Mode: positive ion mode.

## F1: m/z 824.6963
60.0557	32
60.0810	57
86.0963	151
95.0853	37
124.9997	68
184.0732	999
252.2683	40	C17H34N+
264.2683	494	C18H34N+
278.2836	73	C19H36N+
282.2787	36
Interpretation: HexCer 18:1;O2/25:1, C49H93NO8, [M+H]+; hexosylceramide by its class-specific fragments. Collision energy 27.5.

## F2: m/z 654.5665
57.0701	316	C4H9+
67.0542	328	C5H7+
71.0855	302	C5H11+
81.0698	358	C6H9+
95.0853	527	C7H11+
109.1009	346	C8H13+
184.0730	608
409.3303	959	C25H45O4+
437.3621	999	C27H49O4+
467.4096	502	C29H55O4+
Interpretation: Formula only (level 4): ion C39H76NO6+; adduct uncertain. Collision energy 27.5.

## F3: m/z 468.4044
50.0436	49
81.0698	41	C6H9+
89.0596	56
95.0854	44	C7H11+
102.0549	94	C4H8NO2+
109.1010	55	C8H13+
120.0653	41	C4H10NO3+
390.3722	84	C26H48NO+ (loss of C2H6O3)
450.3936	999	C28H52NO3+ (loss of H2O)
451.3960	91
Interpretation: C28H54NO4+; most likely C28H53NO4 as [M+H]+. No structure assigned. Class: Carboxylic acids and derivatives. Collision energy 27.5.

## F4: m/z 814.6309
60.0810	31
86.0963	144	C5H12N+
124.9997	66	C2H6O4P+
184.0732	999
185.0767	32
186.0777	16
Interpretation: Fragments are those of a phosphatidylcholine. Mass fits PC 38:2, C46H88NO8P, as [M+H]+. Collision energy 27.5.

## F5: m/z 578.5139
67.0542	28
81.0698	39
82.0650	28
95.0853	41	C7H11+
184.0732	171
252.2684	117	C17H34N+
264.2682	999	C18H34N+
265.2719	155
266.2762	48
282.2785	86	C18H36NO+
Interpretation: Composition C36H68NO4+; not identified further. Class: Sphingolipids. Collision energy 27.5.

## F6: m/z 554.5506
68.9023	123
88.0756	174
102.0913	113
270.2787	576	C17H36NO+
283.2628	469	C18H35O2+
298.3099	444	C19H40NO+
311.2938	486	C20H39O2+
341.3045	229	C21H41O3+
508.5434	206	C34H70NO+ (loss of CH2O2)
554.5499	999	C35H72NO3+ (precursor)
Interpretation: Composition C35H72NO3+; not identified further. Collision energy 27.5.

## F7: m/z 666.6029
69.0699	109	C5H9+
74.0964	144
81.0698	123	C6H9+
86.0963	152
95.0854	164	C7H11+
97.1011	105	C7H13+
102.1276	389
184.0732	999
339.2888	570	C21H39O3+
367.3200	451	C23H43O3+
Interpretation: Level 4: C41H80NO5+. Collision energy 27.5.

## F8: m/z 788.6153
60.0810	31
86.0963	133	C5H12N+
124.9997	56	C2H6O4P+
184.0732	999
185.0769	18
Interpretation: [M+H]+ of PC 36:1, C44H86NO8P (rule-based lipid annotation). Collision energy 27.5.

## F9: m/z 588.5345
56.0497	13
67.0543	16
81.0698	22
82.0650	29
93.0697	16
95.0856	19
210.1850	139	C13H24NO+
222.1849	999	C14H24NO+
223.1883	52
240.1955	35
Interpretation: Lipid Cer 38:4;O2 (C38H69NO3, [M+H]+); chains and positions are not fixed. Collision energy 27.5.

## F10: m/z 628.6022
81.0698	45	C6H9+
82.0650	71	C5H8N+
250.2526	66	C17H32N+
252.2684	71	C17H34N+
262.2526	818	C18H32N+
263.2562	75
264.2682	999	C18H34N+
265.2718	88
280.2630	84	C18H34NO+
282.2787	97	C18H36NO+
Interpretation: [M+H-H2O]+ of Cer 42:3;O2, C42H79NO3 (rule-based lipid annotation). Collision energy 27.5.

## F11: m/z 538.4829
68.9423	26
81.0697	32
82.0650	31
184.0733	126
252.2684	131	C17H34N+
264.2683	999	C18H34N+
265.2716	66
282.2774	120
283.2823	54
520.4698	45
Interpretation: Composition C33H64NO4+; not identified further. Collision energy 27.5.

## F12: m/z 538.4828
81.0696	15
82.0649	25
95.0855	19
252.2682	122	C17H34N+
264.2682	999	C18H34N+
265.2720	55
282.2785	82	C18H36NO+
490.4601	16
502.4602	22
520.4738	53
Interpretation: Composition C33H64NO4+; not identified further. Collision energy 27.5.

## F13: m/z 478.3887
81.0698	25
82.0650	26
95.0854	27
210.1850	161	C13H24NO+
222.1849	999	C14H24NO+
223.1884	42
240.1956	37
448.3792	21
460.3773	37
478.3874	45	C29H52NO4+ (precursor)
Interpretation: Composition C29H52NO4+; not identified further. Collision energy 27.5.

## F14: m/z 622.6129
81.0697	14
82.0650	33
86.0963	27
95.0852	17
184.0732	180
236.2370	31
252.2682	83	C17H34N+
264.2682	999	C18H34N+
265.2717	88
282.2787	83	C18H36NO+
Interpretation: Lipid: Cer 18:1;O2/22:0 (C40H79NO3, [M+H]+). Collision energy 27.5.

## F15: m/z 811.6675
60.0810	25
86.0963	132	C5H12N+
104.1067	13
124.9997	53	C2H6O4P+
146.9816	14
184.0732	999
185.0769	24
Interpretation: Fragments are those of a sphingomyelin. Mass fits SM 42:3;O2, C47H91N2O6P, as [M+H]+. Sum composition; the individual chains are not resolved. Collision energy 27.5.

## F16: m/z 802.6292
59.0606	40
60.0558	68
60.0810	52	C3H10N+
81.0698	23
86.0963	124	C5H12N+
102.1276	93	C6H16N+
124.9997	64	C2H6O4P+
184.0732	999
185.0769	38
265.2726	19
Interpretation: Level 3: PC 37:1 | C45H88NO8P | [M+H]+. Collision energy 27.5.

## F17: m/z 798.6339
60.0558	17
60.0810	37
67.0542	15
81.0698	16
86.0963	162	C5H12N+
124.9997	59	C2H6O4P+
146.9818	25
178.1227	16
184.0732	999
185.0767	38
Interpretation: C46H89NO7P+; most likely C46H88NO7P as [M+H]+. No structure assigned. Class: Glycerophospholipids. Collision energy 27.5.

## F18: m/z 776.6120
60.0808	23
67.0542	25
81.0698	27
86.0963	156	C5H12N+
95.0852	18
124.9998	47	C2H6O4P+
146.9815	33
184.0732	999
185.0770	35
Interpretation: Lipid PC 35:0 (C43H86NO8P, [M+H]+); chains and positions are not fixed. Collision energy 27.5.

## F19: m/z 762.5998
60.0810	30
86.0963	112	C5H12N+
124.9997	49	C2H6O4P+
184.0732	999
185.0769	23
Interpretation: Fragments are those of a phosphatidylcholine. Mass fits PC 34:0, C42H84NO8P, as [M+H]+. Collision energy 27.5.

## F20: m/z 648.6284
67.0543	12
68.9211	14
79.0541	12
81.0697	16
82.0650	27
95.0853	13
252.2683	83	C17H34N+
264.2682	999	C18H34N+
265.2717	94
282.2788	97	C18H36NO+
Interpretation: [M+H]+ of Cer 18:1;O2/24:1, C42H81NO3 (rule-based lipid annotation). Collision energy 27.5.

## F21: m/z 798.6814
67.0541	22
82.0650	25
86.0963	77
95.0853	24
184.0732	517
250.2525	61	C17H32N+
252.2683	68	C17H34N+
264.2683	999	C18H34N+
265.2719	73
282.2790	57	C18H36NO+
Interpretation: Head-group and chain ions give hexosylceramide: HexCer 18:1;O2/23:0, C47H91NO8, [M+H]+. Collision energy 27.5.

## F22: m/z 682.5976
57.0701	414	C4H9+
71.0855	459	C5H11+
81.0698	524	C6H9+
95.0854	732	C7H11+
109.1011	376	C8H13+
383.3152	690	C23H43O4+
411.3466	518	C25H47O4+
439.3777	450	C27H51O4+
465.3935	999	C29H53O4+
493.4248	953	C31H57O4+
Interpretation: Composition C41H80NO6+; not identified further. Class: Glycerolipids. Collision energy 27.5.

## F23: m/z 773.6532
59.0606	24
60.0810	33
86.0963	122	C5H12N+
104.1068	12
124.9997	52	C2H6O4P+
184.0732	999
185.0768	55
Interpretation: Fragments are those of a sphingomyelin. Mass fits SM 39:1;O2, C44H89N2O6P, as [M+H]+. Collision energy 27.5.

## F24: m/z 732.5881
57.0337	89	C3H5O+
57.0701	279	C4H9+
69.0447	53
71.0855	254	C5H11+
85.1011	174	C6H13+
86.0963	156	C5H12N+
124.9997	55	C2H6O4P+
184.0732	999
185.0767	55
591.5700	120	C39H75O3+
Interpretation: Composition C41H83NO7P+; not identified further. Class: Glycerophospholipids. Collision energy 27.5.

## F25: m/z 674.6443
67.0542	61	C5H7+
81.0699	64	C6H9+
86.0963	86
109.1012	58	C8H13+
184.0732	660
252.2681	72	C17H34N+
262.2526	150	C18H32N+
264.2682	999	C18H34N+
265.2719	100
282.2785	105	C18H36NO+
Interpretation: Head-group and chain ions give ceramide: Cer 18:1;O2/26:2, C44H83NO3, [M+H]+. Collision energy 27.5.

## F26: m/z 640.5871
81.0698	215	C6H9+
95.0854	236	C7H11+
102.1276	232
132.1381	986
339.2887	950	C21H39O3+
341.3044	999	C21H41O3+
411.3463	369	C25H47O4+
423.3098	337
451.3409	282
605.5499	208	C39H73O4+ (loss of H2O + NH3)
Interpretation: Composition C39H78NO5+; not identified further. Class: Glycerolipids. Collision energy 27.5.

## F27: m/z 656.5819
57.0701	259	C4H9+
71.0855	246	C5H11+
81.0698	197	C6H9+
85.1011	169	C6H13+
95.0854	382	C7H11+
109.1010	190	C8H13+
383.3150	156	C23H43O4+
411.3464	559	C25H47O4+
439.3777	999	C27H51O4+
467.4091	436	C29H55O4+
Interpretation: Level 3: TG 36:0 | C39H74O6 | [M+NH4]+. Collision energy 27.5.

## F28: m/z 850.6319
59.0606	142
67.0544	216	C5H7+
81.0699	235	C6H9+
86.0963	195	C5H12N+
91.0540	184	C7H7+
95.0854	252	C7H11+
102.1277	158	C6H16N+
184.0732	999
293.2106	355	C18H29O3+
423.3824	177	C27H51O3+
Interpretation: Ion formula probably C49H89NO8P+. Class: Glycerophospholipids. Collision energy 27.5.

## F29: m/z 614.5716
57.0701	251	C4H9+
71.0855	295	C5H11+
81.0698	178	C6H9+
89.0596	176
95.0853	294	C7H11+
109.1009	206	C8H13+
184.0733	423
313.2732	999	C19H37O3+
341.3045	878	C21H41O3+
579.5352	254	C37H71O4+ (loss of H2O + NH3)
Interpretation: Level 4: C37H76NO5+. Collision energy 27.5.

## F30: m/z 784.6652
82.0650	24
86.0963	108
95.0853	25
146.9816	131
184.0732	372
252.2680	65	C17H34N+
264.2683	999	C18H34N+
265.2722	60
282.2790	68	C18H36NO+
604.5983	31
Interpretation: Head-group and chain ions give hexosylceramide: HexCer 18:1;O2/22:0, C46H89NO8, [M+H]+. Collision energy 27.5.

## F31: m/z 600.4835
56.0497	141
57.0701	88	C4H9+
67.0543	175	C5H7+
81.0698	142	C6H9+
95.0854	184	C7H11+
109.1010	286	C8H13+
252.2683	999	C17H34N+
383.2787	397	C22H39O5+
411.3076	264
411.3493	133
Interpretation: Composition C34H66NO7+; not identified further. Class: Glycerolipids. Collision energy 27.5.

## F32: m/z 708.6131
57.0701	269	C4H9+
60.0558	411
67.0543	308	C5H7+
71.0855	273	C5H11+
81.0698	474	C6H9+
95.0854	530	C7H11+
109.1010	311	C8H13+
411.3464	999	C25H47O4+
491.4093	634	C31H55O4+
519.4401	451	C33H59O4+
Interpretation: [M+NH4]+ of TG 40:2, C43H78O6 (rule-based lipid annotation). Collision energy 27.5.

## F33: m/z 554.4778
59.0606	162
81.0698	39
95.0853	45	C7H11+
184.0733	48
252.2685	101	C17H34N+
264.2683	999	C18H34N+
265.2724	60
280.2628	76	C18H34NO+
282.2789	92	C18H36NO+
311.2934	51	C20H39O2+
Interpretation: Composition C33H64NO5+; not identified further. Collision energy 27.5.

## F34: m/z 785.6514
60.0809	26
86.0963	142	C5H12N+
104.1067	11
124.9998	46	C2H6O4P+
146.9816	32
184.0732	999
185.0766	19
264.2688	15
265.2716	11
Interpretation: Lipid SM 40:2;O2 (C45H89N2O6P, [M+H]+); chains and positions are not fixed. Collision energy 27.5.

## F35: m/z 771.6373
60.0810	29
67.0543	16
86.0963	129	C5H12N+
124.9997	48	C2H6O4P+
184.0732	999
185.0766	19
264.2682	77	C18H34N+
494.5643	19
612.6087	16
630.6148	18
Interpretation: Level 3: SM 39:2;O2 | C44H87N2O6P | [M+H]+. Collision energy 27.5.

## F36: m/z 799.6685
59.0606	13
60.0810	33
86.0963	111	C5H12N+
104.1068	10
124.9997	57	C2H6O4P+
184.0732	999
185.0765	32
264.2683	17
Interpretation: [M+H]+ of SM 41:2;O2, C46H91N2O6P (rule-based lipid annotation). Collision energy 27.5.

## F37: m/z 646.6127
57.0701	203	C4H9+
147.1166	283	C11H15+
235.0515	136
262.2527	920	C18H32N+
264.2682	999	C18H34N+
265.2722	94
282.2790	111	C18H36NO+
291.1139	210
347.1764	146
441.2910	120
Interpretation: Fragments are those of a ceramide. Mass fits Cer 42:3;O2, C42H79NO3, as [M+H]+. Collision energy 27.5.

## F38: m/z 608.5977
60.0811	47
86.0963	123
102.1276	238	C6H16N+
124.9999	52
184.0732	999
185.0770	35
250.2527	49	C17H32N+
252.2692	35
264.2683	396	C18H34N+
282.2799	41
Interpretation: ceramide; Cer 18:1;O2/21:0; C39H77NO3; [M+H]+. Double-bond positions are not determined. Collision energy 27.5.
